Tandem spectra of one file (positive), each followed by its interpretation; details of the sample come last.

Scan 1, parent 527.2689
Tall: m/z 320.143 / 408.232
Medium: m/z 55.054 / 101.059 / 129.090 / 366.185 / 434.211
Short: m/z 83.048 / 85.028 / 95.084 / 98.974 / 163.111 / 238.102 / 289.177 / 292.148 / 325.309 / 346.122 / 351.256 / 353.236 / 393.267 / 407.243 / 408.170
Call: Ion C33H36FN2O3+, likely [M+H]+ of C33H35FN2O3; structure open. Class: Pyrroles. Observed at 12.8 min.
Assigned peaks: 55.054 C4H7+; 101.059 C5H9O2+; 129.090 C7H13O2+; 320.143 C21H19FNO+; 366.185 C23H25FNO2+; 408.232 C26H31FNO2+; 434.211 C27H29FNO3+ (loss of C6H7N)
Ranked candidates for C33H35FN2O3 [M+H]+: CCOC(=O)CCCCn1c(-c2ccc(F)cc2)c(-c2ccccc2)c(C(=O)Nc2ccccc2)c1C(C)C (in silico), p=22%; something else, p=78%

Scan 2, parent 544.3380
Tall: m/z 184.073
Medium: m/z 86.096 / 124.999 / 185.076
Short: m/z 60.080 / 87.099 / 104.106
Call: LPC 20:4, C28H50NO7P, [M+H]+; lysophosphatidylcholine by its class-specific fragments. Double-bond position and branching are not determined. Observed at 13.0 min.
Assigned peaks: 86.096 C5H12N+; 124.999 C2H6O4P+; 184.073 C5H15NO4P+

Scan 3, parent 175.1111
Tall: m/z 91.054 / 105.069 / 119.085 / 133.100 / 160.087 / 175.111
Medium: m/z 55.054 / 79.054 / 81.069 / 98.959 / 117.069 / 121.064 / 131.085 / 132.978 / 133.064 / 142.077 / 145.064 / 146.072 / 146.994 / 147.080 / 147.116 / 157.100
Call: Composition C12H15O+; not identified further. Observed at 12.9 min.
Assigned peaks: 55.054 C4H7+; 79.054 C6H7+ (loss of C6H8O); 81.069 C6H9+ (loss of C6H6O); 91.054 C7H7+ (loss of C5H8O); 105.069 C8H9+ (loss of C4H6O); 117.069 C9H9+ (loss of C3H6O); 119.085 C9H11+ (loss of C3H4O); 121.064 C8H9O+ (loss of C4H6); 131.085 C10H11+ (loss of C2H4O); 133.064 C9H9O+ (loss of C3H6); 133.100 C10H13+ (loss of C2H2O); 142.077 C11H10+•; 145.064 C10H9O+ (loss of C2H6); 146.072 C10H10O+•; 147.080 C10H11O+ (loss of C2H4); 147.116 C11H15+ (loss of CO); 157.100 C12H13+ (loss of H2O); 160.087 C11H12O+•; 175.111 C12H15O+ precursor

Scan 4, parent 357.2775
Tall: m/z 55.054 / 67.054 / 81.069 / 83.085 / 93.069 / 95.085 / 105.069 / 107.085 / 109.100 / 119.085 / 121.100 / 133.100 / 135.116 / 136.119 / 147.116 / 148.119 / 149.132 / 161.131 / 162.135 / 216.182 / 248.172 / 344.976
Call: Composition C24H37O2+; not identified further. Class: Steroids and steroid derivatives. Observed at 13.0 min.
Assigned peaks: 55.054 C4H7+; 67.054 C5H7+; 81.069 C6H9+; 83.085 C6H11+; 93.069 C7H9+; 95.085 C7H11+; 105.069 C8H9+; 107.085 C8H11+; 109.100 C8H13+; 119.085 C9H11+; 121.100 C9H13+; 133.100 C10H13+; 135.116 C10H15+; 147.116 C11H15+; 149.132 C11H17+; 161.131 C12H17+

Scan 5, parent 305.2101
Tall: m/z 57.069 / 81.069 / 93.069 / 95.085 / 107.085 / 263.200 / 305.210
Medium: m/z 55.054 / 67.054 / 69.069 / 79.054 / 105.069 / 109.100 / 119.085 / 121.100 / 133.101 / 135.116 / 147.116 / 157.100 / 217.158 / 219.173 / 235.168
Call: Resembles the [M+H]+ spectrum of FA 18:4 (m/z 277.2162); the precursor differs by +CO. So [M+H]+ of C19H28O3. Treat the relationship as a lead only. Observed at 12.8 min.
Assigned peaks: 55.054 C4H7+; 57.069 C4H9+; 67.054 C5H7+; 69.069 C5H9+; 79.054 C6H7+; 81.069 C6H9+; 93.069 C7H9+; 95.085 C7H11+; 105.069 C8H9+; 107.085 C8H11+; 109.100 C8H13+; 119.085 C9H11+; 121.100 C9H13+; 133.101 C10H13+; 135.116 C10H15+; 147.116 C11H15+; 157.100 C12H13+; 305.210 C19H29O3+ precursor

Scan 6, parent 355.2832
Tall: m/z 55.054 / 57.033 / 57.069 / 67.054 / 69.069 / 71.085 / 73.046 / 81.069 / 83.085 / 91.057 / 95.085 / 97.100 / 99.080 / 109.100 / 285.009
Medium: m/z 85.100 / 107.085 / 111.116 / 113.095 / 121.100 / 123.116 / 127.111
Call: Ion C21H39O4+, likely [M+H]+ of C21H38O4; structure open. Observed at 12.9 min.
Assigned peaks: 55.054 C4H7+; 57.033 C3H5O+; 57.069 C4H9+; 67.054 C5H7+; 69.069 C5H9+; 71.085 C5H11+; 81.069 C6H9+; 83.085 C6H11+; 85.100 C6H13+; 95.085 C7H11+; 97.100 C7H13+; 99.080 C6H11O+; 107.085 C8H11+; 109.100 C8H13+; 111.116 C8H15+; 113.095 C7H13O+; 121.100 C9H13+; 123.116 C9H15+; 127.111 C8H15O+

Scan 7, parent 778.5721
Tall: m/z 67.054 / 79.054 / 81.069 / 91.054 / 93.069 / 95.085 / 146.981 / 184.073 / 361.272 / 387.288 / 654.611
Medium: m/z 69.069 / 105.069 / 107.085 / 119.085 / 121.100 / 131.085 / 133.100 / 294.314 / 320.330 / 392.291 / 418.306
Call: Composition C45H81NO7P+; not identified further. Class: Glycerophospholipids. Observed at 12.8 min.
Assigned peaks: 67.054 C5H7+; 69.069 C5H9+; 79.054 C6H7+; 81.069 C6H9+; 91.054 C7H7+; 93.069 C7H9+; 95.085 C7H11+; 105.069 C8H9+; 107.085 C8H11+; 119.085 C9H11+; 121.100 C9H13+; 131.085 C10H11+; 133.100 C10H13+; 184.073 C5H15NO4P+; 294.314 C20H40N+; 320.330 C22H42N+; 361.272 C23H37O3+; 387.288 C25H39O3+; 392.291 C20H43NO4P+; 418.306 C22H45NO4P+

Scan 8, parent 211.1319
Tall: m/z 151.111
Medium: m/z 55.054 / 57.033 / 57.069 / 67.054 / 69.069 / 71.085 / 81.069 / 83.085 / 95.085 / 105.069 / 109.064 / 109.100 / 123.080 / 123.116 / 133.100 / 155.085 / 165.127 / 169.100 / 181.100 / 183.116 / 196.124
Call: Composition C12H19O3+; not identified further. Observed at 12.7 min.
Assigned peaks: 55.054 C4H7+; 57.033 C3H5O+; 57.069 C4H9+; 67.054 C5H7+; 69.069 C5H9+; 71.085 C5H11+; 81.069 C6H9+; 83.085 C6H11+; 95.085 C7H11+; 105.069 C8H9+; 109.064 C7H9O+; 109.100 C8H13+; 123.080 C8H11O+ (loss of C4H8O2); 123.116 C9H15+ (loss of C3H4O3); 133.100 C10H13+ (loss of C2H6O3); 151.111 C10H15O+ (loss of C2H4O2); 165.127 C11H17O+ (loss of CH2O2)

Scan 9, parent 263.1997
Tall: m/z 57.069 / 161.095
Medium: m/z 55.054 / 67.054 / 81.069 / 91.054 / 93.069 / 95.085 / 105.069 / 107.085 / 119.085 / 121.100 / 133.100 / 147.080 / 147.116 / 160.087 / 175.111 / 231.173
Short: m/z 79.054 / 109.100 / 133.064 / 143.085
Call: Composition C17H27O2+; not identified further. Co-elutes with scan 5, which gives this ion as a fragment: possibly formed in the source. Observed at 12.9 min.
Assigned peaks: 55.054 C4H7+; 57.069 C4H9+; 67.054 C5H7+; 81.069 C6H9+; 91.054 C7H7+; 93.069 C7H9+; 95.085 C7H11+; 105.069 C8H9+; 107.085 C8H11+; 119.085 C9H11+; 121.100 C9H13+; 133.064 C9H9O+; 133.100 C10H13+; 147.080 C10H11O+; 147.116 C11H15+; 161.095 C11H13O+; 175.111 C12H15O+ (loss of C5H12O); 231.173 C16H23O+ (loss of CH4O)

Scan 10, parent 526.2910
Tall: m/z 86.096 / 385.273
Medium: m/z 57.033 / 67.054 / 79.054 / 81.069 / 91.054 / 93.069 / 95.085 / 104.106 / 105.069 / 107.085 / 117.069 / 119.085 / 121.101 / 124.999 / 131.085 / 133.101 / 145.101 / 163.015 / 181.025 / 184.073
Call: Composition C27H45NO7P+; not identified further. Class: Glycerophospholipids. Observed at 13.0 min.
Assigned peaks: 57.033 C3H5O+; 67.054 C5H7+; 79.054 C6H7+; 81.069 C6H9+; 86.096 C5H12N+; 91.054 C7H7+; 93.069 C7H9+; 95.085 C7H11+; 104.106 C5H14NO+; 105.069 C8H9+; 107.085 C8H11+; 117.069 C9H9+; 119.085 C9H11+; 121.101 C9H13+; 124.999 C2H6O4P+; 131.085 C10H11+; 133.101 C10H13+; 145.101 C11H13+; 163.015 C5H8O4P+; 181.025 C5H10O5P+; 184.073 C5H15NO4P+

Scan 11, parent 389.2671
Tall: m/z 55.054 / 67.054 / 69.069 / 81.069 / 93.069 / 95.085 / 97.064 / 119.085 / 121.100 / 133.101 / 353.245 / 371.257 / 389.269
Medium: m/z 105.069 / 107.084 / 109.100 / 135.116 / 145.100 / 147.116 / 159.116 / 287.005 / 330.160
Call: Composition C24H37O4+; not identified further. Observed at 12.7 min.
Assigned peaks: 55.054 C4H7+; 67.054 C5H7+; 69.069 C5H9+; 81.069 C6H9+; 93.069 C7H9+; 95.085 C7H11+; 97.064 C6H9O+; 105.069 C8H9+; 107.084 C8H11+; 109.100 C8H13+; 119.085 C9H11+; 121.100 C9H13+; 133.101 C10H13+; 135.116 C10H15+; 145.100 C11H13+; 147.116 C11H15+; 159.116 C12H15+; 353.245 C24H33O2+ (loss of 2 H2O); 371.257 C24H35O3+ (loss of H2O); 389.269 C24H37O4+ precursor
Ranked candidates for C24H36O4 [M+H]+: 7alpha-hydroxy-3-oxochol-4-en-24-oate, CC(CCC(=O)O)C1CCC2C3C(O)CC4=CC(=O)CCC4(C)C3CCC12C, p=7%; 6beta-Hydroxy-3-oxochol-4-en-24-oic Acid, CC(CCC(=O)O)C1CCC2C3CC(O)C4=CC(=O)CCC4(C)C3CCC12C, p=3%; something else, p=90%

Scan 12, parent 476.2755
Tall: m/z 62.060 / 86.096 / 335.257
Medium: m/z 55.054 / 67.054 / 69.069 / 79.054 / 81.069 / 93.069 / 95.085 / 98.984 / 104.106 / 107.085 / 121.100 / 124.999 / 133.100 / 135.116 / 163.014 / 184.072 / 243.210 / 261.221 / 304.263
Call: Composition C23H43NO7P+; not identified further. Class: Glycerophospholipids. Observed at 13.0 min.
Assigned peaks: 55.054 C4H7+; 62.060 C2H8NO+; 67.054 C5H7+; 69.069 C5H9+; 79.054 C6H7+; 81.069 C6H9+; 86.096 C5H12N+; 93.069 C7H9+; 95.085 C7H11+; 98.984 H4O4P+; 104.106 C5H14NO+; 107.085 C8H11+; 121.100 C9H13+; 124.999 C2H6O4P+; 133.100 C10H13+; 135.116 C10H15+; 163.014 C5H8O4P+; 184.072 C5H15NO4P+; 243.210 C18H27+; 335.257 C21H35O3+

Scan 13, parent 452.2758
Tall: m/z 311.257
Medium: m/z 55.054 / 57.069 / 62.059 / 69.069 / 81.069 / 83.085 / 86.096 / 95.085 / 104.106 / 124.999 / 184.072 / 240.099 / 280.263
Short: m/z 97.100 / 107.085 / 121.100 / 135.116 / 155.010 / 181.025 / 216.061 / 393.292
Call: Composition C21H43NO7P+; not identified further. Class: Glycerophospholipids. Observed at 13.0 min.
Assigned peaks: 55.054 C4H7+; 57.069 C4H9+; 62.059 C2H8NO+; 69.069 C5H9+; 81.069 C6H9+; 83.085 C6H11+; 86.096 C5H12N+; 95.085 C7H11+; 97.100 C7H13+; 104.106 C5H14NO+; 121.100 C9H13+; 124.999 C2H6O4P+; 155.010 C3H8O5P+; 181.025 C5H10O5P+; 184.072 C5H15NO4P+; 240.099 C8H19NO5P+; 311.257 C19H35O3+

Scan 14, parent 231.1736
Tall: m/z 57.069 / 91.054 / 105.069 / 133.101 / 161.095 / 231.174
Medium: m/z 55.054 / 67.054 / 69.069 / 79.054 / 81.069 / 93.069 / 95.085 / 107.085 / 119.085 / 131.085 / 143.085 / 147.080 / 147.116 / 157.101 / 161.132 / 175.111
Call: Composition C16H23O+; not identified further. Possibly an in-source product of scan 9. Observed at 12.9 min.
Assigned peaks: 55.054 C4H7+; 57.069 C4H9+; 67.054 C5H7+; 69.069 C5H9+; 79.054 C6H7+; 81.069 C6H9+; 91.054 C7H7+; 93.069 C7H9+; 95.085 C7H11+; 105.069 C8H9+; 107.085 C8H11+; 119.085 C9H11+; 131.085 C10H11+; 133.101 C10H13+ (loss of C6H10O); 143.085 C11H11+ (loss of C5H12O); 147.080 C10H11O+ (loss of C6H12); 147.116 C11H15+ (loss of C5H8O); 157.101 C12H13+ (loss of C4H10O); 161.095 C11H13O+ (loss of C5H10); 161.132 C12H17+ (loss of C4H6O); 175.111 C12H15O+ (loss of C4H8); 231.174 C16H23O+ precursor

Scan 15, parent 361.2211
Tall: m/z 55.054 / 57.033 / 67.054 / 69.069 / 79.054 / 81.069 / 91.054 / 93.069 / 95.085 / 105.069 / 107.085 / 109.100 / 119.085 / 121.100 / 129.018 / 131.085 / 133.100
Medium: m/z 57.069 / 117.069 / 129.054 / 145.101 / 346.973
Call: Ion formula probably C18H33O7+. Another ion of the same compound would help confirm this. Observed at 12.9 min.
Assigned peaks: 55.054 C4H7+; 57.033 C3H5O+; 57.069 C4H9+; 67.054 C5H7+; 69.069 C5H9+; 79.054 C6H7+; 81.069 C6H9+; 91.054 C7H7+; 93.069 C7H9+; 95.085 C7H11+; 105.069 C8H9+; 107.085 C8H11+; 109.100 C8H13+; 117.069 C9H9+; 119.085 C9H11+; 121.100 C9H13+; 129.018 C5H5O4+; 129.054 C6H9O3+; 131.085 C10H11+; 133.100 C10H13+; 145.101 C11H13+

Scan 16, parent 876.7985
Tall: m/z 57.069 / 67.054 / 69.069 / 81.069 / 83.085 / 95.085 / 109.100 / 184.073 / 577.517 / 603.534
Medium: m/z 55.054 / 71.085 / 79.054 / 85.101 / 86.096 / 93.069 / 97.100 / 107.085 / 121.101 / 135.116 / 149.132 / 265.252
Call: The ion is best explained as C55H106NO6+. Observed at 12.8 min.
Assigned peaks: 55.054 C4H7+; 57.069 C4H9+; 67.054 C5H7+; 69.069 C5H9+; 71.085 C5H11+; 79.054 C6H7+; 81.069 C6H9+; 83.085 C6H11+; 85.101 C6H13+; 86.096 C5H12N+; 93.069 C7H9+; 95.085 C7H11+; 97.100 C7H13+; 107.085 C8H11+; 109.100 C8H13+; 121.101 C9H13+; 135.116 C10H15+; 149.132 C11H17+; 184.073 C9H12O4+•

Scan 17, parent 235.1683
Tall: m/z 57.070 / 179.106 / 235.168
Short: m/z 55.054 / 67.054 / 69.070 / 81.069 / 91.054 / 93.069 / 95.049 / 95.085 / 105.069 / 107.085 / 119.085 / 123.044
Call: [M+H]+ of 3,5-Ditert-butyl-4-hydroxybenzaldehyde (C15H22O2); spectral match. CC(C)(C)c1cc(C=O)cc(C(C)(C)C)c1O Could also be Petasol (C=C(C)C1CC2(C)C(=CC1=O)CCC(O)C2C). Compound class: Organic oxygen compounds / Organooxygen compounds. Observed at 12.8 min.
Assigned peaks: 57.070 C4H9+; 95.049 C6H7O+; 123.044 C7H7O2+; 179.106 C11H15O2+ (loss of C4H8); 235.168 C15H23O2+ precursor

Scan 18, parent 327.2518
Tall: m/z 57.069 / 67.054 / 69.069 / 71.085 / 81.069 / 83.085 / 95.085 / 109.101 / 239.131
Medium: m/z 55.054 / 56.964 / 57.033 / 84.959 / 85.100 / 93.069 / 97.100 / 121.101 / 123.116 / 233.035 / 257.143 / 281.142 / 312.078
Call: Composition C19H35O4+; not identified further. Observed at 12.8 min.
Assigned peaks: 55.054 C4H7+; 57.033 C3H5O+; 57.069 C4H9+; 67.054 C5H7+; 69.069 C5H9+; 71.085 C5H11+; 81.069 C6H9+; 83.085 C6H11+; 85.100 C6H13+; 93.069 C7H9+; 95.085 C7H11+; 97.100 C7H13+; 109.101 C8H13+; 121.101 C9H13+; 123.116 C9H15+

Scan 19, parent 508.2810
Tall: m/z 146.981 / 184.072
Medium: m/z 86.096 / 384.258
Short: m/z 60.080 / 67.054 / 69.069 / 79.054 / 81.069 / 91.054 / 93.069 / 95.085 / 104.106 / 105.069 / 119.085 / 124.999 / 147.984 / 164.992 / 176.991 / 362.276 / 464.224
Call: Composition C27H43NO6P+; not identified further. Another ion of the same compound would help confirm this. Observed at 13.1 min.
Assigned peaks: 67.054 C5H7+; 86.096 C5H12N+; 184.072 C5H15NO4P+

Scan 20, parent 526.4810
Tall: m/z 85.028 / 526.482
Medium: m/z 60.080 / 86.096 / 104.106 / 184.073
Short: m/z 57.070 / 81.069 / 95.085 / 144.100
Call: Level 3: CAR 25:0 | C32H63NO4 | [M+H]+. Observed at 12.9 min.
Assigned peaks: 60.080 C3H10N+; 85.028 C4H5O2+; 86.096 C5H12N+; 104.106 C5H14NO+; 526.482 C32H64NO4+ precursor

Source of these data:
Organism or sample type: Homo sapiens
MS platform: Orbitrap Fusion Lumos
This injection: method: C18 HSS T3, positive mode; material: plasma (NIST RM 8231 suite); group: suite 1 material C; extract: cold ethanol protein precipitation
Study: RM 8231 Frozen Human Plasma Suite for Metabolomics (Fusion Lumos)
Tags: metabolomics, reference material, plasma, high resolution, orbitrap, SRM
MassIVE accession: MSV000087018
